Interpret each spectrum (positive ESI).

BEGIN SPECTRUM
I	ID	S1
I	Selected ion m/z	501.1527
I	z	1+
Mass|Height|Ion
107.0491|1.00|C7H7O+
195.0288|0.29|C9H7O5+
313.0696|0.29|C17H13O6+
407.1124|0.26|C23H19O7+ (C6H6O lost)
395.1119|0.20|C22H19O7+
271.0594|0.13|C15H11O5+
177.0179|0.11|C9H5O4+
301.0702|0.11|C16H13O6+
191.0336|0.08|C10H7O4+
151.0390|0.08|C8H7O3+
259.0594|0.08|C14H11O5+
255.0647|0.08|C15H11O4+
289.0700|0.07|C15H13O6+
183.0285|0.07|C8H7O5+
END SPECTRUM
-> Likely formula C29H24O8 ([M+H]+, ion C29H25O8+). Likely class: Diarylheptanoids. RT 273 s.
Chance of each structure for C29H24O8 [M+H]+: 0.13 gericudranin D, O=C1c2c(O)c(Cc3ccc(O)cc3)c(O)c(Cc3ccc(O)cc3)c2OC(c2ccc(O)cc2)C1O; 0.87 not listed

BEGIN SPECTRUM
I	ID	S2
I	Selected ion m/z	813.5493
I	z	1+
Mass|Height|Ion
353.2473|1.00|C24H33O2+
371.2578|0.84|C24H35O3+
389.2683|0.52|C24H37O4+
335.2363|0.29|C24H31O+
243.1377|0.25|C16H19O2+
354.2507|0.24|
407.2791|0.23|C24H39O5+
372.2612|0.21|
307.2411|0.18|C23H31+
369.2418|0.16|C24H33O3+
271.1686|0.13|C18H23O2+
390.2721|0.12|
245.1534|0.10|C16H21O2+
387.2527|0.09|C24H35O4+
END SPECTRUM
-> The ion is C48H77O10+. Likely class: Steroids and steroid derivatives. RT 241 s.

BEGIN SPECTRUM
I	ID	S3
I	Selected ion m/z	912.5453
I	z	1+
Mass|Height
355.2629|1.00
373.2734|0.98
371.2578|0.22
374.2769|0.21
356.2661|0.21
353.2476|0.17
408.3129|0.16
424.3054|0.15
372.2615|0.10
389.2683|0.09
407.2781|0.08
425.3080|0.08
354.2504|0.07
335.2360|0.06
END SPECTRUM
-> No annotation. RT 238 s.

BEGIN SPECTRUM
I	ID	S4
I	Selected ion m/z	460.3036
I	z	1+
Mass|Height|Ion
149.0960|1.00|C10H13O+
95.0854|0.42|C7H11+
81.0700|0.37|C6H9+
109.1011|0.32|C8H13+
119.0855|0.27|C9H11+
460.3060|0.26|C27H42NO5+ (precursor)
189.1274|0.25|C13H17O+
194.0811|0.24|C10H12NO3+
414.3018|0.21|C26H40NO3+ (CH2O2 lost)
121.1008|0.19|C9H13+
123.0440|0.18|C7H7O2+
191.1065|0.18|C12H15O2+
67.0545|0.17|C5H7+
107.0853|0.16|C8H11+
END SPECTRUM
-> The ion is C27H42NO5+. RT 271 s.

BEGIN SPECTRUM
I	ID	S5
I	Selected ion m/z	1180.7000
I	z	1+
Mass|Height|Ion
192.0654|1.00|C10H10NO3+
174.0550|0.28|C10H8NO2+
146.0600|0.26|C9H8NO+
355.2636|0.20|C24H35O2+
193.0689|0.07|
104.1068|0.06|C5H14NO+
356.2669|0.05|
END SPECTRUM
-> Likely formula C34H47NO7 ([2M+NH4]+, ion C68H98N3O14+). Likely class: Steroids and steroid derivatives. Another ion of the same compound would help confirm this. RT 302 s.

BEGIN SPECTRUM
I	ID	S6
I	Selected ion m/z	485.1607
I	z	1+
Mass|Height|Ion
195.0286|1.00|C9H7O5+
297.0748|0.94|C17H13O5+
391.1172|0.93|C23H19O6+ (C6H6O lost)
107.0490|0.63|C7H7O+
379.1174|0.56|C22H19O6+
285.0749|0.56|C16H13O5+
177.0180|0.50|C9H5O4+
271.0594|0.46|C15H11O5+
299.2571|0.46|
165.0181|0.38|C8H5O4+
88.0393|0.29|
392.1207|0.25|
121.0647|0.23|C8H9O+
273.0750|0.22|C15H13O5+
END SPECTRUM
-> Likely formula C29H24O7 ([M+H]+, ion C29H25O7+). Likely class: Diarylheptanoids. RT 298 s.

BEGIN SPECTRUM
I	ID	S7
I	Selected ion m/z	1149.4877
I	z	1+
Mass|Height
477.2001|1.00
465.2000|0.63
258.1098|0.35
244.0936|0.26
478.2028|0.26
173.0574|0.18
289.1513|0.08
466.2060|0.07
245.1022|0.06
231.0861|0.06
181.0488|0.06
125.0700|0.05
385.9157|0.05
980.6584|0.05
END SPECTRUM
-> No annotation. RT 203 s.

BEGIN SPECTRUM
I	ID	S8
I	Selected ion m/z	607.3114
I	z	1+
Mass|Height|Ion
166.0863|1.00|C9H12NO2+
180.1019|0.88|C10H14NO2+
303.1693|0.32|C17H23N2O3+
291.1698|0.26|C16H23N2O3+
148.0756|0.21|C9H10NO+
305.1491|0.17|C16H21N2O4+
209.1286|0.11|C11H17N2O2+
287.1389|0.10|C16H19N2O3+
167.0898|0.10|
181.1059|0.10|
181.1328|0.09|C10H17N2O+
86.0965|0.09|C5H12N+
124.0753|0.09|C7H10NO+
273.1591|0.07|C16H21N2O2+
END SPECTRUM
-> Likely formula C33H42N4O7 ([M+H]+, ion C33H43N4O7+). Likely class: Tetrapyrroles and derivatives. RT 228 s.

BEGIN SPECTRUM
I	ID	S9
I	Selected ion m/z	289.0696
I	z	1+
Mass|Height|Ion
289.0699|1.00|C15H13O6+ (precursor)
163.0389|0.87|C9H7O3+
153.0182|0.73|C7H5O4+
229.1328|0.13|
164.0425|0.09|
179.0338|0.09|C9H7O4+
145.0283|0.07|C9H5O2+
228.1379|0.07|
81.0699|0.06|
165.1272|0.06|
107.0854|0.06|
90.9767|0.06|
147.1165|0.05|
171.0284|0.05|C7H7O5+
END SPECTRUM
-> Likely formula C15H12O6 ([M+H]+, ion C15H13O6+). RT 189 s.
Chance of each structure for C15H12O6 [M+H]+: 0.30 Eriodictyol, O=C1CC(c2ccc(O)c(O)c2)Oc2cc(O)cc(O)c21; 0.13 2',3,4,4',6'-pentahydroxychalcone, O=C(C=Cc1ccc(O)c(O)c1)c1c(O)cc(O)cc1O; 0.57 not listed

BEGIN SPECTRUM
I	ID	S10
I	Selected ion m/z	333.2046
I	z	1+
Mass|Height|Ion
333.2033|1.00|C20H29O4+ (precursor)
149.0597|0.62|C9H9O2+
165.0908|0.52|C10H13O2+
95.0855|0.26|C7H11+
203.1066|0.26|C13H15O2+
315.1944|0.22|C20H27O3+ (H2O lost)
81.0702|0.19|C6H9+
173.1177|0.17|C9H17O3+
297.1838|0.16|C20H25O2+ (2 H2O lost)
109.1010|0.16|C8H13+
121.1012|0.16|C9H13+
67.0547|0.14|C5H7+
279.2306|0.13|
150.0631|0.12|
END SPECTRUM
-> The ion is C20H29O4+. RT 272 s.

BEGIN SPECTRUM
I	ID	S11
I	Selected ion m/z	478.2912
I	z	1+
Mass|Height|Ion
306.2784|1.00|C20H36NO+
337.2732|0.55|C21H37O3+
62.0604|0.26|C2H8NO+
307.2818|0.22|
123.1167|0.21|C9H15+
149.0961|0.18|C10H13O+
95.0855|0.16|C7H11+
81.0700|0.16|C6H9+
338.2765|0.15|
109.1012|0.10|C8H13+
151.0753|0.10|C9H11O2+
67.0546|0.10|C5H7+
69.0702|0.08|C5H9+
121.1010|0.07|C9H13+
END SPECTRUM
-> Level 3: LPE 18:2 | C23H44NO7P | [M+H]+. The chain is known only by its carbons and double bonds. RT 302 s.

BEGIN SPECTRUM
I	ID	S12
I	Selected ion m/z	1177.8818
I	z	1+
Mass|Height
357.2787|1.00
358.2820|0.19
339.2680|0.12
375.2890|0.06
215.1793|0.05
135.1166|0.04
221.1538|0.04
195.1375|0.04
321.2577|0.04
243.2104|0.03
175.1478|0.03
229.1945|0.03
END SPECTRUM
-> No annotation. RT 298 s.

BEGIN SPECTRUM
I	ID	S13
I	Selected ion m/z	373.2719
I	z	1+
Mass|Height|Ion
85.0285|1.00|C4H5O2+
149.0960|0.56|C10H13O+
355.2626|0.23|C24H35O2+ (H2O lost)
60.0812|0.12|
337.2516|0.10|C24H33O+ (2 H2O lost)
95.0854|0.09|C7H11+
189.1271|0.08|C13H17O+
356.2657|0.08|
109.1011|0.06|C8H13+
150.0994|0.06|
313.2368|0.06|
121.1010|0.06|C9H13+
107.0855|0.06|C8H11+
81.0700|0.06|C6H9+
END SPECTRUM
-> The ion is C24H37O3+. RT 303 s.

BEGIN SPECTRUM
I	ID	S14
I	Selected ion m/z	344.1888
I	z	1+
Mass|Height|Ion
222.1853|1.00|C14H24NO+
239.1463|0.95|C14H23OS+
344.1890|0.75|C17H30NO4S+ (precursor)
155.1430|0.46|C10H19O+
223.1691|0.37|C14H23O2+
240.1957|0.28|C14H26NO2+
95.0855|0.26|C7H11+
81.0701|0.25|C6H9+
280.1723|0.23|C16H26NOS+ (CH2O2 + H2O lost)
88.0394|0.22|C3H6NO2+
71.0859|0.20|C5H11+
240.1500|0.16|
139.0211|0.15|C7H7OS+
223.1890|0.15|
END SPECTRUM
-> Likely formula C17H29NO4S ([M+H]+, ion C17H30NO4S+). Likely class: Carboxylic acids and derivatives. RT 248 s.

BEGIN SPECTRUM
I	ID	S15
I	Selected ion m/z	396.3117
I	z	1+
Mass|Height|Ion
85.0285|1.00|C4H5O2+
396.3106|0.44|C23H42NO4+ (precursor)
60.0812|0.16|C3H10N+
69.0701|0.07|C5H9+
81.0700|0.06|C6H9+
95.0854|0.05|C7H11+
83.0856|0.04|C6H11+
144.1018|0.04|
109.1012|0.04|
86.0317|0.04|
97.1012|0.03|
END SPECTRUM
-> Level 3: CAR 16:2 | C23H41NO4 | [M+H]+. RT 297 s.

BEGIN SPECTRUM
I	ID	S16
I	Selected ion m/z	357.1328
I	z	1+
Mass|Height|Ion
307.0955|1.00|C19H15O4+ (CH6O2 lost)
137.0596|0.76|C8H9O2+
321.1115|0.71|C20H17O4+ (2 H2O lost)
165.0546|0.56|C9H9O3+
289.0849|0.53|C19H13O3+ (CH8O3 lost)
339.1222|0.34|C20H19O5+ (H2O lost)
261.0906|0.33|C18H13O2+ (C2H8O4 lost)
277.0848|0.30|C18H13O3+ (C2H8O3 lost)
308.0988|0.29|
247.0749|0.27|C17H11O2+
161.0597|0.26|C10H9O2+
279.1010|0.24|C18H15O3+ (C2H6O3 lost)
327.1224|0.22|C19H19O5+ (CH2O lost)
177.0549|0.21|C10H9O3+
END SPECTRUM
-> Ion C20H21O6+; neutral C20H20O6, RDBE 11; structure open. RT 202 s.

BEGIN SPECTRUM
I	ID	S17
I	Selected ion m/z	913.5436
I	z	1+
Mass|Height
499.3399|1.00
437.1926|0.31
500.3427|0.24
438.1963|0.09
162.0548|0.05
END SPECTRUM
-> No annotation. RT 291 s.

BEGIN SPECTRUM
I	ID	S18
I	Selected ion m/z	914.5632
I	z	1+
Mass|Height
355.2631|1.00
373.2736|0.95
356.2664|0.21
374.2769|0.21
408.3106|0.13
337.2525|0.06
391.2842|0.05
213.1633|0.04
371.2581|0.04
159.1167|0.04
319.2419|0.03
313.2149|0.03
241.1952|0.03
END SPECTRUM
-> No confident match or formula. RT 236 s.

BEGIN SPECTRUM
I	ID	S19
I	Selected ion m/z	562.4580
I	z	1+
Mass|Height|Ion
562.4574|1.00|C33H60N3O4+ (precursor)
100.0756|0.33|C5H10NO+
429.3005|0.22|
544.4484|0.11|C33H58N3O3+ (H2O lost)
75.0265|0.09|
482.3445|0.09|
430.3022|0.07|
414.3376|0.06|C27H44NO2+
428.2980|0.05|
545.4521|0.05|
411.2873|0.04|
301.1067|0.04|
72.0810|0.04|C4H10N+
112.0756|0.04|C6H10NO+
END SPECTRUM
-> Likely formula C33H59N3O4 ([M+H]+, ion C33H60N3O4+). Likely class: Steroids and steroid derivatives. RT 234 s.
Chance of each structure for C33H59N3O4 [M+H]+: 0.10 CC(=O)NCCCCNCCCNC(=O)CCC(C)C1CCC2C3CC(O)C4CC(O)CCC4(C)C3CCC12C; 0.07 CC(=O)NCCCCNCCCNC(=O)CCC(C)C1CCC2C3CCC4CC(O)CCC4(C)C3CC(O)C12C; 0.03 N-acetyl-spermidine-CDCA, CC(=O)NCCCCNCCCNC(=O)CCC(C)C1CCC2C3C(O)CC4CC(O)CCC4(C)C3CCC12C; 0.03 CC(=O)NCCCNCCCCNC(=O)CCC(C)C1CCC2C3C(O)CC4CC(O)CCC4(C)C3CCC12C (in silico); 0.77 not listed

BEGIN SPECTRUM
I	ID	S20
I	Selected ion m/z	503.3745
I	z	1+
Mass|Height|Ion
503.3701|1.00|C31H51O5+ (precursor)
177.0544|0.32|C10H9O3+
95.0855|0.28|C7H11+
149.0961|0.24|C10H13O+
81.0702|0.22|C6H9+
241.1293|0.22|
107.0854|0.21|C8H11+
109.1014|0.20|C8H13+
170.0922|0.20|
189.1270|0.17|C13H17O+
93.0699|0.17|C7H9+
147.1174|0.15|C11H15+
135.1164|0.15|C10H15+
145.1012|0.12|C11H13+
END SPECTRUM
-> The ion is C31H51O5+. RT 295 s.

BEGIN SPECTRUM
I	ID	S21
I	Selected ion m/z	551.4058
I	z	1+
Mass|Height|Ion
551.4067|1.00|C31H55N2O6+ (precursor)
126.0912|0.23|C7H12NO+
412.3215|0.09|
533.3945|0.09|C31H53N2O5+ (H2O lost)
143.1176|0.09|C7H15N2O+
112.0755|0.08|C6H10NO+
448.3410|0.07|C27H46NO4+
515.3837|0.07|C31H51N2O4+ (2 H2O lost)
430.3315|0.07|C27H44NO3+
394.3104|0.05|
534.3979|0.05|
137.0600|0.05|C8H9O2+
497.3745|0.05|C31H49N2O3+ (3 H2O lost)
177.0547|0.04|C10H9O3+
END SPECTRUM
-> Likely formula C31H54N2O6 ([M+H]+, ion C31H55N2O6+). Likely class: Steroids and steroid derivatives. RT 209 s.
Chance of each structure for C31H54N2O6 [M+H]+: 0.15 CC(CCC(=O)NCCCNCCCC(=O)O)C1CCC2C3C(O)CC4CC(O)CCC4(C)C3CC(O)C12C (in silico); 0.85 not listed

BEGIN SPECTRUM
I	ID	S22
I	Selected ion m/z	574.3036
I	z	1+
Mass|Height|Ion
494.3471|1.00|C28H48NO6+ (SO3 lost)
85.0285|0.86|C4H5O2+
123.0439|0.54|C7H7O2+
495.3501|0.34|
333.2420|0.30|C21H33O3+
60.0812|0.22|C3H10N+
59.0495|0.14|C3H7O+
334.2458|0.07|
142.9384|0.06|
144.1018|0.06|C7H14NO2+
95.0854|0.06|C7H11+
435.2735|0.05|C25H39O6+
81.0700|0.05|C6H9+
117.0906|0.04|C6H13O2+
END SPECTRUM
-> Likely formula C28H47NO9S ([M+H]+, ion C28H48NO9S+). RT 270 s.
Chance of each structure for C28H47NO9S [M+H]+: 0.22 C[N+](C)(C)CC(CC(=O)[O-])OC(=O)CCCCCCCCCCCCCCc1cc(O)cc(OS(=O)(=O)O)c1 (in silico); 0.78 not listed

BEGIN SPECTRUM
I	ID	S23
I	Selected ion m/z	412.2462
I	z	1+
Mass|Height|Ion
271.2263|1.00|C16H31O3+
395.2934|0.24|
272.2295|0.21|
62.0604|0.18|C2H8NO+
95.0854|0.17|C7H11+
81.0700|0.14|C6H9+
109.1011|0.12|C8H13+
159.1169|0.11|C12H15+
97.1011|0.10|C7H13+
145.1012|0.09|C11H13+
83.0857|0.08|C6H11+
157.1010|0.08|C12H13+
240.2320|0.07|C15H30NO+
107.0855|0.07|C8H11+
END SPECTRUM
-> [M+H]+ of LPE 13:0, C18H38NO7P (rule-based lipid annotation). RT 274 s.

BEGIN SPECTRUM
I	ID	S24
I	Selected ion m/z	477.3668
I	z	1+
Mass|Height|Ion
477.3687|1.00|C28H49N2O4+ (precursor)
72.0810|0.40|C4H10N+
120.0809|0.19|C8H10N+
86.0963|0.16|C5H12N+
405.2433|0.15|
116.0705|0.14|C5H10NO2+
459.3576|0.11|C28H47N2O3+ (H2O lost)
70.0653|0.11|C4H8N+
460.3468|0.11|
441.3479|0.09|C28H45N2O2+ (2 H2O lost)
89.1071|0.04|C4H13N2+
137.0595|0.04|C8H9O2+
81.0699|0.03|C6H9+
442.3417|0.03|
END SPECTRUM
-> Likely formula C28H48N2O4 ([M+H]+, ion C28H49N2O4+). RT 192 s.

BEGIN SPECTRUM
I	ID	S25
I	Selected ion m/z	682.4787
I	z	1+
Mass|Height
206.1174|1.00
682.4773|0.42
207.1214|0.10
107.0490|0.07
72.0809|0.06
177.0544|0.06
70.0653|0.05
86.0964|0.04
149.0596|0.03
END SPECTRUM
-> Unknown. RT 209 s.

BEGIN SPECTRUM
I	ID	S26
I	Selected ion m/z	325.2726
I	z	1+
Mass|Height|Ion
81.0700|1.00|C6H9+
95.0855|0.97|C7H11+
109.1012|0.89|C8H13+
121.1011|0.69|C9H13+
83.0856|0.66|C6H11+
69.0702|0.61|C5H9+
123.1168|0.58|C9H15+
97.1010|0.28|C7H13+
135.1163|0.26|C10H15+
57.0704|0.25|C4H9+
307.2616|0.24|C20H35O2+ (H2O lost)
137.1323|0.24|C10H17+
149.1327|0.24|C11H17+
107.0855|0.23|C8H11+
END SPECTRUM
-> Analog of FA 16:1; mass difference +70.0419, +C4H6O. So [M+H]+ of C20H36O3. The scaffold is a hypothesis. RT 278 s.

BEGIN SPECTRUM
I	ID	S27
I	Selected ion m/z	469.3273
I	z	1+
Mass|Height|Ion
355.2633|1.00|C24H35O2+
356.2666|0.32|
373.2738|0.31|C24H37O3+ (CH8N2O3 lost)
310.2736|0.12|C19H36NO2+
95.0855|0.10|C7H11+
159.1168|0.08|C12H15+
61.0401|0.08|
374.2772|0.07|
337.2528|0.07|C24H33O+
213.1639|0.07|C16H21+
119.0856|0.06|C9H11+
81.0701|0.06|C6H9+
245.1541|0.06|C16H21O2+
109.1012|0.06|C8H13+
END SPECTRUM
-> Likely formula C25H41NO6 ([M+NH4]+, ion C25H45N2O6+). RT 259 s.
Chance of each structure for C25H41NO6 [M+NH4]+: 0.22 CC(CCC(=O)O)C1CCC2C3C(O)CC4CC(OC(N)=O)CCC4(C)C3CC(O)C12C (in silico); 0.78 not listed

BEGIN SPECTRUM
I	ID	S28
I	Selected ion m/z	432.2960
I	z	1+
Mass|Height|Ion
136.0618|1.00|C5H6N5+
432.2975|0.23|C23H38N5O3+ (precursor)
137.0459|0.14|C5H5N4O+
81.0701|0.05|C6H9+
413.3044|0.05|
95.0856|0.05|C7H11+
121.1011|0.03|
137.0666|0.03|
93.0696|0.03|
159.1169|0.03|
109.1014|0.03|
279.2319|0.03|
END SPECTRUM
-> Likely formula C23H37N5O3 ([M+H]+, ion C23H38N5O3+). RT 264 s.
Chance of each structure for C23H37N5O3 [M+H]+: 0.06 10-(6-aminopurin-9-yl)-8-oxooctadecanoic acid, CCCCCCCCC(CC(=O)CCCCCCC(=O)O)n1cnc2c(N)ncnc21; 0.06 O=C(O)CCCCCCCCCCCCCCCCC(=O)Nc1ncnc2nc[nH]c12 (in silico); 0.03 9-(6-aminopurin-9-yl)-8-oxooctadecanoic acid, CCCCCCCCCC(C(=O)CCCCCCC(=O)O)n1cnc2c(N)ncnc21; 0.85 not listed

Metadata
Species: Mus musculus
MS platform: Q Exactive
Preparation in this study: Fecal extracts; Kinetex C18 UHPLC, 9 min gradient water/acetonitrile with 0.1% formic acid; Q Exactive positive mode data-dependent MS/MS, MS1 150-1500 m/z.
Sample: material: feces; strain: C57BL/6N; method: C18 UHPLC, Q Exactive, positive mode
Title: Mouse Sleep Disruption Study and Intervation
